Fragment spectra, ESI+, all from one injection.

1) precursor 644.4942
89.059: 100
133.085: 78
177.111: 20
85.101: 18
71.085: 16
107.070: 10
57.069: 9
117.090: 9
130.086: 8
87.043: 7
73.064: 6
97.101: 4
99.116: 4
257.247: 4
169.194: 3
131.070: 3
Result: Likely formula C32H66O11 ([M+NH4]+, ion C32H70NO11+). (p = 0.98). RT = 691 s.
Annotated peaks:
  m/z 177.111 C8H17O4+
  m/z 133.085 C6H13O3+
  m/z 117.090 C6H13O2+
  m/z 107.070 C4H11O3+
  m/z 89.059 C4H9O2+
  m/z 87.043 C4H7O2+
  m/z 85.101 C6H13+
  m/z 73.064 C4H9O+
  m/z 71.085 C5H11+
  m/z 57.069 C4H9+
Possible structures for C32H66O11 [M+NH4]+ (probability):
  CCCCCCCCCCCCOCCOCCOCCOCCOCCOCCOCCOCCOCCOCCO 0.53
  something else 0.47

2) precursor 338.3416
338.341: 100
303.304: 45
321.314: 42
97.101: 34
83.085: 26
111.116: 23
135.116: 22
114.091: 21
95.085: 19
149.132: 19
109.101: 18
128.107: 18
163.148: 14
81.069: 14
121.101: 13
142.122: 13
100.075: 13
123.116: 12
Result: Likely formula C22H43NO ([M+H]+, ion C22H44NO+). Class: Fatty Acyls. (p = 0.99). RT = 699 s.
Annotated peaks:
  m/z 338.341 precursor
  m/z 321.314 C22H41O+
  m/z 303.304 C22H39+
  m/z 163.148 C12H19+
  m/z 149.132 C11H17+
  m/z 142.122 C8H16NO+
  m/z 135.116 C10H15+
  m/z 128.107 C7H14NO+
  m/z 123.116 C9H15+
  m/z 121.101 C9H13+
  m/z 114.091 C6H12NO+
  m/z 111.116 C8H15+
  m/z 109.101 C8H13+
  m/z 100.075 C5H10NO+
  m/z 97.101 C7H13+
  m/z 95.085 C7H11+
  m/z 83.085 C6H11+
  m/z 81.069 C6H9+

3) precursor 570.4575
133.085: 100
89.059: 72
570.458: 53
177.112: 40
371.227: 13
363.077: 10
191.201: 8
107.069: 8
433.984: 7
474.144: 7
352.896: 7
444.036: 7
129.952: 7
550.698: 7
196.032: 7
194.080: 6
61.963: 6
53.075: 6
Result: Likely formula C29H60O9 ([M+NH4]+, ion C29H64NO9+). (p = 0.91). RT = 626 s.
Annotated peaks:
  m/z 570.458 precursor
  m/z 371.227 C16H35O9+
  m/z 194.080 C10H12NO3+
  m/z 177.112 C8H17O4+
  m/z 133.085 C6H13O3+
  m/z 107.069 C4H11O3+
  m/z 89.059 C4H9O2+
Possible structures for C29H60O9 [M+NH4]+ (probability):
  CCCCCCCCCCCC(C)OCCOCCOCCOCCOCCOCCOCCOCCO 0.26
  CCCCCCCCCCCCCOCCOCCOCCOCCOCCOCCOCCOCCO 0.14
  CCCCCCCCCCC(CC)OCCOCCOCCOCCOCCOCCOCCOCCO (in silico) 0.04
  CCCCCCC(CCCCCC)OCCOCCOCCOCCOCCOCCOCCOCCO (in silico) 0.03
  something else 0.53

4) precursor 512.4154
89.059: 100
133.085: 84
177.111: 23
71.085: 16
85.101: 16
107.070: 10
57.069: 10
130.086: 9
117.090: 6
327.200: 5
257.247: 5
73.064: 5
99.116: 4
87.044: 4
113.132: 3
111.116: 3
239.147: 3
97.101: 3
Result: The ion is C26H58NO8+. Class: Organooxygen compounds. (p = 0.99). RT = 681 s.
Annotated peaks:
  m/z 327.200 C14H31O8+
  m/z 257.247 C16H33O2+
  m/z 177.111 C8H17O4+
  m/z 133.085 C6H13O3+
  m/z 117.090 C6H13O2+
  m/z 107.070 C4H11O3+
  m/z 99.116 C7H15+
  m/z 89.059 C4H9O2+
  m/z 87.044 C4H7O2+
  m/z 85.101 C6H13+
  m/z 73.064 C4H9O+
  m/z 71.085 C5H11+
  m/z 57.069 C4H9+

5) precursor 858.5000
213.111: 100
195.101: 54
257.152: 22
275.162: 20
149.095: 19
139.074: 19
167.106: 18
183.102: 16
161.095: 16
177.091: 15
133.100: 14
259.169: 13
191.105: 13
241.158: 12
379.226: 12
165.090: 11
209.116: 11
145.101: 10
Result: The ion is C47H72NO13+. (p = 0.97). RT = 639 s.
Annotated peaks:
  m/z 379.226 C25H31O3+
  m/z 259.169 C17H23O2+
  m/z 257.152 C17H21O2+
  m/z 241.158 C17H21O+
  m/z 213.111 C11H17O4+
  m/z 209.116 C12H17O3+
  m/z 195.101 C11H15O3+
  m/z 183.102 C10H15O3+
  m/z 177.091 C11H13O2+
  m/z 167.106 C10H15O2+
  m/z 165.090 C10H13O2+
  m/z 161.095 C11H13O+
  m/z 149.095 C10H13O+
  m/z 145.101 C11H13+
  m/z 139.074 C8H11O2+
  m/z 133.100 C10H13+

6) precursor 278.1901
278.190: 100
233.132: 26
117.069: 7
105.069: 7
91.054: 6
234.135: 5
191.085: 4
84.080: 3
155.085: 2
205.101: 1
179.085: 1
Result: C20H23N, seen as [M+H]+. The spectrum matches Amitriptyline, CN(C)CCC=C1c2ccccc2CCc2ccccc21 (MSI level 2). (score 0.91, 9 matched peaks). RT = 390 s.
Annotated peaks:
  m/z 278.190 precursor
  m/z 233.132 C18H17+
  m/z 205.101 C16H13+
  m/z 191.085 C15H11+
  m/z 179.085 C14H11+
  m/z 155.085 C12H11+
  m/z 117.069 C9H9+
  m/z 105.069 C8H9+
  m/z 91.054 C7H7+ benzyl/tropylium
  m/z 84.080 C5H10N+

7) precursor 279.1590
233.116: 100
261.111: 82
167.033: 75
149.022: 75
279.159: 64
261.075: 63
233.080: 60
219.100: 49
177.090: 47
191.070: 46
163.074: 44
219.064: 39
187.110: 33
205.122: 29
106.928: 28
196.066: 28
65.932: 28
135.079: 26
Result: The ion is C16H23O4+. (p = 0.95). RT = 960 s.
Annotated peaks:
  m/z 279.159 precursor
  m/z 233.116 C14H17O3+
  m/z 219.100 C13H15O3+
  m/z 205.122 C13H17O2+
  m/z 191.070 C11H11O3+
  m/z 177.090 C11H13O2+
  m/z 167.033 C8H7O4+
  m/z 163.074 C10H11O2+
  m/z 149.022 C8H5O3+
  m/z 135.079 C9H11O+

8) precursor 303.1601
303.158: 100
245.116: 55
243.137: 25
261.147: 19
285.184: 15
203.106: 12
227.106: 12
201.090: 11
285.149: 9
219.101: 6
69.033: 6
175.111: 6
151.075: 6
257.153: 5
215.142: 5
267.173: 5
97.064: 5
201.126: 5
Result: The ion is C18H23O4+. (p = 1.00). RT = 475 s.
Annotated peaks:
  m/z 303.158 precursor
  m/z 261.147 C16H21O3+
  m/z 257.153 C17H21O2+
  m/z 245.116 C15H17O3+
  m/z 243.137 C16H19O2+
  m/z 227.106 C15H15O2+
  m/z 219.101 C13H15O3+
  m/z 215.142 C15H19O+
  m/z 203.106 C13H15O2+
  m/z 201.126 C14H17O+
  m/z 201.090 C13H13O2+
  m/z 175.111 C12H15O+
  m/z 151.075 C9H11O2+
  m/z 97.064 C6H9O+
  m/z 69.033 C4H5O+

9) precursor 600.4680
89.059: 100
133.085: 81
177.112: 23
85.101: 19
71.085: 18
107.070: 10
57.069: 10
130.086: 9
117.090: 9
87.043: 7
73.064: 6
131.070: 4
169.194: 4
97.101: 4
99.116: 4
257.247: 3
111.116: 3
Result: The ion is C30H66NO10+. Class: Organooxygen compounds. (p = 1.00). RT = 687 s.
Annotated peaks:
  m/z 177.112 C8H17O4+
  m/z 133.085 C6H13O3+
  m/z 117.090 C6H13O2+
  m/z 107.070 C4H11O3+
  m/z 89.059 C4H9O2+
  m/z 87.043 C4H7O2+
  m/z 85.101 C6H13+
  m/z 73.064 C4H9O+
  m/z 71.085 C5H11+
  m/z 57.069 C4H9+

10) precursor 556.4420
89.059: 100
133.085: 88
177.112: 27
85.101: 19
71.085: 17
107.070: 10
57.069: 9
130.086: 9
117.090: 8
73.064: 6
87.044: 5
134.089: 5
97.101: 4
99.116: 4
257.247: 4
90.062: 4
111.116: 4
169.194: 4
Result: The ion is C28H62NO9+. (p = 1.00). RT = 687 s.
Annotated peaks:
  m/z 257.247 C16H33O2+
  m/z 177.112 C8H17O4+
  m/z 133.085 C6H13O3+
  m/z 117.090 C6H13O2+
  m/z 107.070 C4H11O3+
  m/z 99.116 C7H15+
  m/z 97.101 C7H13+
  m/z 89.059 C4H9O2+
  m/z 87.044 C4H7O2+
  m/z 85.101 C6H13+
  m/z 73.064 C4H9O+
  m/z 71.085 C5H11+
  m/z 57.069 C4H9+

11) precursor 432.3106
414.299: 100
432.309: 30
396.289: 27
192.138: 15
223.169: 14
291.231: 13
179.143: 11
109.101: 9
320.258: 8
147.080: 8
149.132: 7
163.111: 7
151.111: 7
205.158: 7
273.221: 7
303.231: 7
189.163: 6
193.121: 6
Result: The ion is C26H42NO4+. (p = 0.99). RT = 655 s.
Annotated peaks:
  m/z 432.309 precursor
  m/z 414.299 C26H40NO3+
  m/z 396.289 C26H38NO2+
  m/z 320.258 C20H34NO2+
  m/z 303.231 C20H31O2+
  m/z 291.231 C19H31O2+
  m/z 273.221 C19H29O+
  m/z 223.169 C14H23O2+
  m/z 205.158 C14H21O+
  m/z 193.121 C12H17O2+
  m/z 192.138 C12H18NO+
  m/z 189.163 C14H21+
  m/z 179.143 C12H19O+
  m/z 163.111 C11H15O+
  m/z 151.111 C10H15O+
  m/z 149.132 C11H17+
  m/z 147.080 C10H11O+
  m/z 109.101 C8H13+

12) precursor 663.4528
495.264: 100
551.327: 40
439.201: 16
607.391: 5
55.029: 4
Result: [M+H]+ of Tris(2,4-di-tert-butylphenyl)phosphate (C42H63O4P); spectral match. CC(C)(C)c1ccc(OP(=O)(Oc2ccc(C(C)(C)C)cc2C(C)(C)C)Oc2ccc(C(C)(C)C)cc2C(C)(C)C)c(C(C)(C)C)c1. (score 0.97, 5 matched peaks). RT = 735 s.
Annotated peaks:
  m/z 551.327 C34H48O4P+
  m/z 495.264 C30H40O4P+
  m/z 439.201 C26H32O4P+

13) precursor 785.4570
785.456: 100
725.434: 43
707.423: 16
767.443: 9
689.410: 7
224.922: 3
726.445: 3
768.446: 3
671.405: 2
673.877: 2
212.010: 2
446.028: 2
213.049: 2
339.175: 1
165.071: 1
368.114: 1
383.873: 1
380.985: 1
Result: No confident match or formula. RT = 472 s

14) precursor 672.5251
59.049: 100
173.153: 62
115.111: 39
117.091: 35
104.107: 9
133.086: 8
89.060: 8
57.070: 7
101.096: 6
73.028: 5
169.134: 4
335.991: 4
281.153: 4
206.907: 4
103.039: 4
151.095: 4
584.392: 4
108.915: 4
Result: Likely formula C34H70O11 ([M+NH4]+, ion C34H74NO11+). (p = 0.95). RT = 625 s.
Annotated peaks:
  m/z 173.153 C10H21O2+
  m/z 133.086 C6H13O3+
  m/z 117.091 C6H13O2+
  m/z 115.111 C7H15O+
  m/z 101.096 C6H13O+
  m/z 89.060 C4H9O2+
  m/z 73.028 C3H5O2+
  m/z 59.049 C3H7O+
  m/z 57.070 C4H9+
Possible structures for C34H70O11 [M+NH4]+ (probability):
  CCCCOC(C)COC(C)COC(C)COC(C)COC(C)COC(C)COC(C)COC(C)COC(C)COC(C)CO 0.20
  CCCCOCC(C)OCC(C)OCC(C)OCC(C)OCC(C)OCC(C)OCC(C)OCC(C)OCC(C)OCC(C)O (in silico) 0.18
  something else 0.62

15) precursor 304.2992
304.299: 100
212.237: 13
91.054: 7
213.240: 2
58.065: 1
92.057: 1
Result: Benzododecinium, CCCCCCCCCCCC[N+](C)(C)Cc1ccccc1 or a close isomer (C21H38N, [M]+). Class: Benzene and substituted derivatives. (p = 0.97). RT = 534 s.
Annotated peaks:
  m/z 304.299 precursor
  m/z 212.237 C14H30N+
  m/z 91.054 C7H7+
  m/z 58.065 C3H8N+
Possible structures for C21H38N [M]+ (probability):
  Benzododecinium, CCCCCCCCCCCC[N+](C)(C)Cc1ccccc1 0.97
  something else 0.03

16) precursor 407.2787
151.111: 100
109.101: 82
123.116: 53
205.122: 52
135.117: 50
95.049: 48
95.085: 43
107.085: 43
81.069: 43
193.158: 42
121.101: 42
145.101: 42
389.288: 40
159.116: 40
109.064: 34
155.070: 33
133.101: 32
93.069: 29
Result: The ion is C24H39O5+. (p = 1.00). RT = 565 s.
Annotated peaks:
  m/z 205.122 C13H17O2+
  m/z 193.158 C13H21O+
  m/z 159.116 C12H15+
  m/z 155.070 C8H11O3+
  m/z 151.111 C10H15O+
  m/z 145.101 C11H13+
  m/z 135.117 C10H15+
  m/z 133.101 C10H13+
  m/z 123.116 C9H15+
  m/z 121.101 C9H13+
  m/z 109.101 C8H13+
  m/z 109.064 C7H9O+
  m/z 107.085 C8H11+
  m/z 95.085 C7H11+
  m/z 95.049 C6H7O+
  m/z 93.069 C7H9+
  m/z 81.069 C6H9+

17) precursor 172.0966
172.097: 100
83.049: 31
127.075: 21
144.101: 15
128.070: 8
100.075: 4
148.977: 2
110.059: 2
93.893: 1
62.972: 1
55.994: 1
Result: Ion formula probably C8H14NO3+. (p = 0.85). RT = 906 s.
Annotated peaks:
  m/z 172.097 precursor
  m/z 144.101 C7H14NO2+
  m/z 128.070 C6H10NO2+
  m/z 127.075 C7H11O2+
  m/z 110.059 C6H8NO+
  m/z 100.075 C5H10NO+
  m/z 83.049 C5H7O+

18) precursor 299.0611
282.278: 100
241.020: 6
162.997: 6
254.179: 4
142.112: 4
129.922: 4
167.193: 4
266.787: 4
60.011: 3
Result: No confident match or formula. RT = 791 s

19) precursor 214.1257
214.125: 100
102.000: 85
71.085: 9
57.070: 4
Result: C11H19NOS, seen as [M+H]+; assigned to Octhilinone, CCCCCCCCn1sccc1=O. (p = 0.97). RT = 506 s.
Annotated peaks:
  m/z 214.125 precursor
  m/z 102.000 C3H4NOS+
  m/z 71.085 C5H11+
  m/z 57.070 C4H9+
Possible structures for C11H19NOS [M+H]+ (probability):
  Octhilinone, CCCCCCCCn1sccc1=O 0.97
  something else 0.03

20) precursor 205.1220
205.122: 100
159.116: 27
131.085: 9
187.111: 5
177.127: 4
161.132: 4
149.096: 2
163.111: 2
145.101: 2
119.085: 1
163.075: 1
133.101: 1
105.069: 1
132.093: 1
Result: The ion is C13H17O2+. (p = 1.00). RT = 515 s.
Annotated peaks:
  m/z 205.122 precursor
  m/z 187.111 C13H15O+
  m/z 177.127 C12H17O+
  m/z 163.111 C11H15O+
  m/z 163.075 C10H11O2+
  m/z 161.132 C12H17+
  m/z 159.116 C12H15+
  m/z 149.096 C10H13O+
  m/z 145.101 C11H13+
  m/z 131.085 C10H11+
  m/z 119.085 C9H11+

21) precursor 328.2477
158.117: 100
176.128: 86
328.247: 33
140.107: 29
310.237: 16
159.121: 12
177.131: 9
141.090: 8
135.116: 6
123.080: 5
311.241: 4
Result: [M+H]+ of C18H33NO4; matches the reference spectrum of CC(C)CC1NC(=O)CCCCCCCC(C)OC(=O)CC1O. RT = 482 s.
Annotated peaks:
  m/z 328.247 precursor
  m/z 310.237 C18H32NO3+
  m/z 176.128 C8H18NO3+
  m/z 158.117 C8H16NO2+
  m/z 140.107 C8H14NO+
  m/z 135.116 C10H15+
  m/z 123.080 C8H11O+

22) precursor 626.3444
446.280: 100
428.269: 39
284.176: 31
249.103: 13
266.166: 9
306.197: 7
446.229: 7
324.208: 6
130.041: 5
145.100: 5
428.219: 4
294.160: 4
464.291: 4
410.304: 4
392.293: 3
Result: C32H53NO9P+ fits the precursor and fragments; [M+H]+ of C32H52NO9P. Structure not assigned. RT = 421 s.
Annotated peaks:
  m/z 446.280 C26H41NO3P+
  m/z 446.229 C21H37NO7P+
  m/z 428.219 C21H35NO6P+
  m/z 145.100 C11H13+

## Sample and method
Source given for the study: environmental samples
Acquired on: LTQ Orbitrap Elite
Material: seawater dissolved organic matter
Extract: PPL solid-phase extraction
Setting: coastal pier, diel sampling
Method: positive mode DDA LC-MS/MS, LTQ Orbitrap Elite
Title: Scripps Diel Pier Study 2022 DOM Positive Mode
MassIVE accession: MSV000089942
